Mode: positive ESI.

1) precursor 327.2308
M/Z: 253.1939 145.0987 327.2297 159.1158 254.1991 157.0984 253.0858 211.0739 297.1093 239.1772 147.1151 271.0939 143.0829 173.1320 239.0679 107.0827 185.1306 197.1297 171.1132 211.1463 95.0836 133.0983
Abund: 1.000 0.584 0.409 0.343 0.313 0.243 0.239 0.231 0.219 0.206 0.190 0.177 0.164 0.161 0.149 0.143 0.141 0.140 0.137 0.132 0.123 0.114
Composition C22H31O2+; not identified further. Confidence 0.99. Retention time: 284 s.
Fragment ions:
  95.0836 C7H11+
  107.0827 C8H11+
  133.0983 C10H13+
  143.0829 C11H11+
  145.0987 C11H13+
  147.1151 C11H15+
  157.0984 C12H13+
  159.1158 C12H15+
  171.1132 C13H15+
  173.1320 C13H17+
  185.1306 C14H17+
  197.1297 C15H17+
  211.1463 C16H19+
  239.1772 C18H23+ (C4H8O2 lost)
  253.1939 C19H25+ (C3H6O2 lost)
  327.2297 C22H31O2+ precursor

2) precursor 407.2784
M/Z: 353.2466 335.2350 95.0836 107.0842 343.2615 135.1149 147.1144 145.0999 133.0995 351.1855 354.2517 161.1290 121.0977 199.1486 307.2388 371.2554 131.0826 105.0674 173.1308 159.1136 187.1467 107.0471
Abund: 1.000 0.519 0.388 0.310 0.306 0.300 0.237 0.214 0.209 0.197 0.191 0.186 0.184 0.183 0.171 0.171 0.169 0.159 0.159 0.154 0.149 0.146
Ion C24H39O5+, likely [M+H]+ of C24H38O5; structure open. Class: Steroids and steroid derivatives. Confidence 0.91. Retention time: 315 s.
Possible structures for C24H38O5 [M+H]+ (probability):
  CC(CCC(=O)O)C1CCC2C3C(=O)C(O)C4CC(O)CCC4(C)C3CCC12C, p=0.14
  3alpha,12beta-Dihydroxy-11-oxo-5beta-cholan-24-oic Acid, CC(CCC(=O)O)C1CCC2C3CCC4CC(O)CCC4(C)C3C(=O)C(O)C12C, p=0.06
  7-Ketodeoxycholic acid, CC(CCC(=O)O)C1CCC2C3C(=O)CC4CC(O)CCC4(C)C3CC(O)C12C, p=0.04
  CC(CCC(=O)O)C1CCC2C3CCC4CC(O)CCC4(C)C3CC(=O)OC12C, p=0.04
  other, p=0.72
Fragment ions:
  95.0836 C7H11+
  105.0674 C8H9+
  107.0471 C7H7O+
  107.0842 C8H11+
  131.0826 C10H11+
  133.0995 C10H13+
  135.1149 C10H15+
  145.0999 C11H13+
  147.1144 C11H15+
  159.1136 C12H15+
  161.1290 C12H17+
  173.1308 C13H17+
  187.1467 C14H19+
  307.2388 C23H31+
  335.2350 C24H31O+ (H8O4 lost)
  343.2615 C23H35O2+ (CH2O2 + H2O lost)
  353.2466 C24H33O2+ (3 H2O lost)
  371.2554 C24H35O3+ (2 H2O lost)

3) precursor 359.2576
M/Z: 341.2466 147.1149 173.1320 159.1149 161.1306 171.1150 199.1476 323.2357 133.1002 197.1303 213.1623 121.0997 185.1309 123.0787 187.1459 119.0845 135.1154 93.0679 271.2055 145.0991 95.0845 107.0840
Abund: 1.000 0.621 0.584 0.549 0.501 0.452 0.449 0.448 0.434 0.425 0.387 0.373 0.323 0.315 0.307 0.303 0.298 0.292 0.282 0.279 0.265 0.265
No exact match. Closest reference: 3a,4b,7a-trihydroxy-5b-cholanoic acid, CC(CCC(=O)O)C1CCC2C3C(O)CC4C(O)C(O)CCC4(C)C3CCC12C ([M+H-2H2O]+ 373.2737), shifted by -14.0157 (-CH2). That gives C23H35O3+. Treat the relationship as a lead only. Retention time: 336 s.
Fragment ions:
  93.0679 C7H9+
  95.0845 C7H11+
  107.0840 C8H11+
  119.0845 C9H11+
  121.0997 C9H13+
  133.1002 C10H13+
  135.1154 C10H15+
  145.0991 C11H13+
  147.1149 C11H15+
  159.1149 C12H15+
  161.1306 C12H17+
  171.1150 C13H15+
  173.1320 C13H17+
  185.1309 C14H17+
  187.1459 C14H19+
  197.1303 C15H17+
  199.1476 C15H19+
  213.1623 C16H21+
  323.2357 C23H31O+ (2 H2O lost)
  341.2466 C23H33O2+ (H2O lost)

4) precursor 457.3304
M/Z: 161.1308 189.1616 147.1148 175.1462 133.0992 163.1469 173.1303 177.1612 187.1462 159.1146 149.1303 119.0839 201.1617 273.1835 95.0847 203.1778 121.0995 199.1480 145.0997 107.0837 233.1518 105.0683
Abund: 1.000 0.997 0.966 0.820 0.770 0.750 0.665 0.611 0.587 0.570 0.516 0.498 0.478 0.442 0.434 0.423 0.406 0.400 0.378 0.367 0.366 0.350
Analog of 3-Hydroxy-11-ursen-28,13-olide (CC1CCC23CCC4(C)C5(C)CCC6C(C)(C)C(O)CCC6(C)C5C=CC4(OC2=O)C3C1C); mass difference +1.9793, +O -CH2. That gives C29H44O4 ([M+H]+). Treat the relationship as a lead only. Retention time: 339 s.
Fragment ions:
  95.0847 C7H11+
  105.0683 C8H9+
  107.0837 C8H11+
  119.0839 C9H11+
  121.0995 C9H13+
  133.0992 C10H13+
  145.0997 C11H13+
  147.1148 C11H15+
  149.1303 C11H17+
  159.1146 C12H15+
  161.1308 C12H17+
  163.1469 C12H19+
  173.1303 C13H17+
  175.1462 C13H19+
  177.1612 C13H21+
  187.1462 C14H19+
  189.1616 C14H21+
  201.1617 C15H21+
  203.1778 C15H23+

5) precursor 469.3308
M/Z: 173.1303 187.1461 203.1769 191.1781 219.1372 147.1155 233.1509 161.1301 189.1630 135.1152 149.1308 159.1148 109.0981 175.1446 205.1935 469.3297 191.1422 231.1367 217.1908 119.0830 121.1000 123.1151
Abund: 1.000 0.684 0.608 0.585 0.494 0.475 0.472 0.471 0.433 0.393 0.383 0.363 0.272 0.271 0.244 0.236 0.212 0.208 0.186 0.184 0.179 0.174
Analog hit: 3-O-acetyl-11-hydroxy-beta-boswellic acid | CC(=O)OC1CCC2(C)C(CCC3(C)C2C(O)C=C2C4C(C)C(C)CCC4(C)CCC23C)C1(C)C(=O)O | [M+H-H2O]+ | delta -28.0313 | -C2H4. That gives C30H45O4+. The formula is firmer than the structure. Retention time: 340 s.
Fragment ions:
  119.0830 C9H11+
  121.1000 C9H13+
  123.1151 C9H15+
  135.1152 C10H15+
  147.1155 C11H15+
  149.1308 C11H17+
  159.1148 C12H15+
  161.1301 C12H17+
  173.1303 C13H17+
  175.1446 C13H19+
  187.1461 C14H19+
  189.1630 C14H21+
  191.1781 C14H23+
  203.1769 C15H23+
  205.1935 C15H25+
  217.1908 C16H25+
  219.1372 C14H19O2+
  231.1367 C15H19O2+
  233.1509 C15H21O2+
  469.3297 C30H45O4+ precursor

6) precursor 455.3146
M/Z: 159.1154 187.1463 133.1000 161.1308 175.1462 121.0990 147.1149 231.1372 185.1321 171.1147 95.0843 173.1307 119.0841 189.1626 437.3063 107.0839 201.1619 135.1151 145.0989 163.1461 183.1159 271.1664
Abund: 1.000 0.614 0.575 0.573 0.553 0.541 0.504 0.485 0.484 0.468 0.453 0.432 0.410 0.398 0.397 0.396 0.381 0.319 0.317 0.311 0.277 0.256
Composition C29H43O4+; not identified further. Confidence 0.99. Retention time: 358 s.
Fragment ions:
  95.0843 C7H11+
  107.0839 C8H11+
  119.0841 C9H11+
  121.0990 C9H13+
  133.1000 C10H13+
  135.1151 C10H15+
  145.0989 C11H13+
  147.1149 C11H15+
  159.1154 C12H15+
  161.1308 C12H17+
  163.1461 C12H19+
  171.1147 C13H15+
  173.1307 C13H17+
  175.1462 C13H19+
  183.1159 C14H15+
  185.1321 C14H17+
  187.1463 C14H19+
  189.1626 C14H21+
  201.1619 C15H21+
  231.1372 C15H19O2+
  271.1664 C18H23O2+

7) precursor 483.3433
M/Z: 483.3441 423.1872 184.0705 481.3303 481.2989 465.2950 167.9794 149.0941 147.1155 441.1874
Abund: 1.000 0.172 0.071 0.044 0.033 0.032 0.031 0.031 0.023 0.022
Not annotated. Retention time: 366 s.

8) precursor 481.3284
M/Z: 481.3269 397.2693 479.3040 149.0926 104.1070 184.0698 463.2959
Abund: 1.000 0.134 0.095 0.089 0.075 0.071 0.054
No annotation. Retention time: 376 s.

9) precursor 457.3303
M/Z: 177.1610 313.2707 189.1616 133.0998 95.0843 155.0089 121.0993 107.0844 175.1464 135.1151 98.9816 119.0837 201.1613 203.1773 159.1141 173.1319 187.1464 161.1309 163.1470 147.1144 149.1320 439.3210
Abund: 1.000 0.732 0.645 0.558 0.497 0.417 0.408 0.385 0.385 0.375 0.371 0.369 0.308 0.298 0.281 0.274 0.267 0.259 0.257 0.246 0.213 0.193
Composition C29H45O4+; not identified further. Confidence 1.00. Retention time: 385 s.
Possible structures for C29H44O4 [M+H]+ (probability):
  30-Norhederagenin, C=C1CCC2(C(=O)O)CCC3(C)C(=CCC4C5(C)CCC(O)C(C)(CO)C5CCC43C)C2C1, p=0.09
  CC(C)=CCCC1=C2C(CC3(C)C2CC(O)C2C4(C)CCC(O)C(C)C4CCC23C)OC1=O, p=0.08
  other, p=0.83
Fragment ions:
  95.0843 C7H11+
  107.0844 C8H11+
  119.0837 C9H11+
  121.0993 C9H13+
  133.0998 C10H13+
  135.1151 C10H15+
  147.1144 C11H15+
  149.1320 C11H17+
  159.1141 C12H15+
  161.1309 C12H17+
  163.1470 C12H19+
  173.1319 C13H17+
  175.1464 C13H19+
  177.1610 C13H21+
  187.1464 C14H19+
  189.1616 C14H21+
  201.1613 C15H21+
  203.1773 C15H23+
  313.2707 C19H37O3+

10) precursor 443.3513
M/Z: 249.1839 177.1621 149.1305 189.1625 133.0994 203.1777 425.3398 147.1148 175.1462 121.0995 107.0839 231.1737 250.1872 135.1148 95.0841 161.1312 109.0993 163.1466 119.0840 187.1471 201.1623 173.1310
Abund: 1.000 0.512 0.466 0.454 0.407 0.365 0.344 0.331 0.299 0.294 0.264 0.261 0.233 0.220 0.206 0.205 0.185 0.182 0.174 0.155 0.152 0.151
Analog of Soyaspongenol C (CC1(C)C=CC2(C)CCC3(C)C(=CCC4C5(C)CCC(O)C(C)(CO)C5CCC43C)C2C1); mass difference +1.9793, +O -CH2. Ion C29H47O3+, neutral C29H46O3. The formula is firmer than the structure. Retention time: 388 s.
Fragment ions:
  95.0841 C7H11+
  107.0839 C8H11+
  109.0993 C8H13+
  119.0840 C9H11+
  121.0995 C9H13+
  133.0994 C10H13+
  135.1148 C10H15+
  147.1148 C11H15+
  149.1305 C11H17+
  161.1312 C12H17+
  163.1466 C12H19+
  173.1310 C13H17+
  175.1462 C13H19+
  177.1621 C13H21+
  187.1471 C14H19+
  189.1625 C14H21+
  201.1623 C15H21+
  203.1777 C15H23+
  231.1737 C16H23O+
  249.1839 C16H25O2+
  425.3398 C29H45O2+ (H2O lost)

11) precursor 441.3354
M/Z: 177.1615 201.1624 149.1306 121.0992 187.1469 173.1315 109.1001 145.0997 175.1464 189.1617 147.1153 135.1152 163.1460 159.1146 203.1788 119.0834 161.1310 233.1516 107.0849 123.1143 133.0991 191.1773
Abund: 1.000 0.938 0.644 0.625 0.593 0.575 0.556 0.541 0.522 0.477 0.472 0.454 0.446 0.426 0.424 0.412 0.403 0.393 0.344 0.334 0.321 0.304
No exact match. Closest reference: Obeticholic acid, CCC1C(O)C2C3CCC(C(C)CCC(=O)O)C3(C)CCC2C2(C)CCC(O)CC12 ([M+H-2H2O]+ 385.3101), shifted by +56.0262 (+C3H4O). That gives C29H45O3+. The scaffold is a hypothesis. Retention time: 403 s.
Fragment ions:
  107.0849 C8H11+
  109.1001 C8H13+
  119.0834 C9H11+
  121.0992 C9H13+
  123.1143 C9H15+
  133.0991 C10H13+
  135.1152 C10H15+
  145.0997 C11H13+
  147.1153 C11H15+
  149.1306 C11H17+
  159.1146 C12H15+
  161.1310 C12H17+
  163.1460 C12H19+
  173.1315 C13H17+
  175.1464 C13H19+
  177.1615 C13H21+
  187.1469 C14H19+
  189.1617 C14H21+
  191.1773 C14H23+
  201.1624 C15H21+
  203.1788 C15H23+
  233.1516 C15H21O2+

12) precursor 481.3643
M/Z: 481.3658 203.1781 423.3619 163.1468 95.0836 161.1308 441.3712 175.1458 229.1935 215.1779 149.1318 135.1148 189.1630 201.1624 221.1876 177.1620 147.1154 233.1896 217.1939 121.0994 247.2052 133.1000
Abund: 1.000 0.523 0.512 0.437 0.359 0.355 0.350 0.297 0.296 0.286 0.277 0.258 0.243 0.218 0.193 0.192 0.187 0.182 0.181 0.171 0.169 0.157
Level 4: C32H49O3+. Retention time: 436 s.
Fragment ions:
  95.0836 C7H11+
  121.0994 C9H13+
  133.1000 C10H13+
  135.1148 C10H15+
  147.1154 C11H15+
  149.1318 C11H17+
  161.1308 C12H17+
  163.1468 C12H19+
  175.1458 C13H19+
  177.1620 C13H21+
  189.1630 C14H21+
  201.1624 C15H21+
  203.1781 C15H23+
  215.1779 C16H23+
  217.1939 C16H25+
  221.1876 C15H25O+
  229.1935 C17H25+
  233.1896 C16H25O+
  247.2052 C17H27O+
  423.3619 C30H47O+ (C2H2O2 lost)
  481.3658 C32H49O3+ precursor

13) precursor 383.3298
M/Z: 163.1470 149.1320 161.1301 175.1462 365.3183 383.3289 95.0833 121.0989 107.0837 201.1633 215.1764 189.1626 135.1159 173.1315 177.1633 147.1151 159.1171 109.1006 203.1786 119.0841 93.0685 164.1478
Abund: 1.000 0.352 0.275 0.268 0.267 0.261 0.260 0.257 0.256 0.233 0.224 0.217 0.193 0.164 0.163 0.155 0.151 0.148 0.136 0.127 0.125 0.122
Composition C27H43O+; not identified further. Class: Steroids and steroid derivatives. Confidence 1.00. Retention time: 436 s.
Fragment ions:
  93.0685 C7H9+
  95.0833 C7H11+
  107.0837 C8H11+
  109.1006 C8H13+
  119.0841 C9H11+
  121.0989 C9H13+
  135.1159 C10H15+
  147.1151 C11H15+
  149.1320 C11H17+
  161.1301 C12H17+
  163.1470 C12H19+
  173.1315 C13H17+
  175.1462 C13H19+
  177.1633 C13H21+
  189.1626 C14H21+
  201.1633 C15H21+
  203.1786 C15H23+
  215.1764 C16H23+
  365.3183 C27H41+ (H2O lost)
  383.3289 C27H43O+ precursor

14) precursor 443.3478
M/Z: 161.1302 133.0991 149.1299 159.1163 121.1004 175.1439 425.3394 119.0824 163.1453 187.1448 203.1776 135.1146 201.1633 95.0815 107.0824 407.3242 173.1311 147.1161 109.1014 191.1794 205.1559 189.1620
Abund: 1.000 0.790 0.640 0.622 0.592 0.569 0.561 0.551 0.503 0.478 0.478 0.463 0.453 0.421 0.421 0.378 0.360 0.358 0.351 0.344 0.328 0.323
Composition C29H47O3+; not identified further. Confidence 1.00. Retention time: 448 s.
Fragment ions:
  109.1014 C8H13+
  121.1004 C9H13+
  133.0991 C10H13+
  135.1146 C10H15+
  147.1161 C11H15+
  149.1299 C11H17+
  159.1163 C12H15+
  161.1302 C12H17+
  163.1453 C12H19+
  173.1311 C13H17+
  187.1448 C14H19+
  189.1620 C14H21+
  201.1633 C15H21+
  203.1776 C15H23+
  205.1559 C14H21O+
  407.3242 C29H43O+ (2 H2O lost)
  425.3394 C29H45O2+ (H2O lost)

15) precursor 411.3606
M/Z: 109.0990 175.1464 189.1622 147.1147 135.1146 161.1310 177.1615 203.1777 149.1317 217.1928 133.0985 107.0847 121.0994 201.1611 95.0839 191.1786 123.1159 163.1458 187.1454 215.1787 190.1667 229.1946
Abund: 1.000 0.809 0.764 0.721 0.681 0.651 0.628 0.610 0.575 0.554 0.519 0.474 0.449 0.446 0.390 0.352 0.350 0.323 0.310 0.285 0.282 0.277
Ion C29H47O+, likely [M+H]+ of C29H46O; structure open. Class: Prenol lipids. Confidence 0.83. Retention time: 489 s.
Possible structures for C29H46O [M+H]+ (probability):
  CC1(C)CCC2CCC3(C)C(=CCC4C5(C)CCC(=O)C(C)(C)C5CCC43C)C2C1, p=0.29
  CC1CCC2(C)CCC3(C)C(=CCC4C5(C)CCC(=O)C(C)C5CCC43C)C2C1C, p=0.03
  other, p=0.68
Fragment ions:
  95.0839 C7H11+
  107.0847 C8H11+
  109.0990 C8H13+
  121.0994 C9H13+
  123.1159 C9H15+
  133.0985 C10H13+
  135.1146 C10H15+
  147.1147 C11H15+
  149.1317 C11H17+
  161.1310 C12H17+
  163.1458 C12H19+
  175.1464 C13H19+
  177.1615 C13H21+
  187.1454 C14H19+
  189.1622 C14H21+
  191.1786 C14H23+
  201.1611 C15H21+
  203.1777 C15H23+
  215.1787 C16H23+
  217.1928 C16H25+
  229.1946 C17H25+

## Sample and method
Source: Mus musculus
Mass spectrometer: maXis
Sex: female
Health: healthy
Time: day 10
Material: feces
Extract: 50% methanol
Treatment: Salmonella infection
Method: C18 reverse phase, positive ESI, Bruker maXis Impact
Dataset: SEED - Mouse Fecal Samples
Keywords: mouse, fecal, CMI, SEED
MassIVE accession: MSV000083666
